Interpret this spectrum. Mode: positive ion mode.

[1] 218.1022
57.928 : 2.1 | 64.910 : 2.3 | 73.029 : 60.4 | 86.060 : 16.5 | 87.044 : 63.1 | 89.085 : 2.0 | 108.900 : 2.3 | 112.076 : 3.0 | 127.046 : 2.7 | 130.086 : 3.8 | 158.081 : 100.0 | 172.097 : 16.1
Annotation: Ion C9H16NO5+, likely [M+H]+ of C9H15NO5; structure open. Likely class: Carboxylic acids and derivatives. Estimated probability 0.92. Eluted at 2.8 min.
Annotated peaks: 172.097 C8H14NO3+; 158.081 C7H12NO3+; 87.044 C4H7O2+; 86.060 C4H8NO+; 73.029 C3H5O2+

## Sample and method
MS platform: Q Exactive
Study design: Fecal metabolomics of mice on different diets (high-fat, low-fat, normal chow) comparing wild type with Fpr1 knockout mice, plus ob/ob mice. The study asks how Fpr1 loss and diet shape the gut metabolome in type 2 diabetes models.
Run type: blank
Title: SEED - Fpr1
Tags: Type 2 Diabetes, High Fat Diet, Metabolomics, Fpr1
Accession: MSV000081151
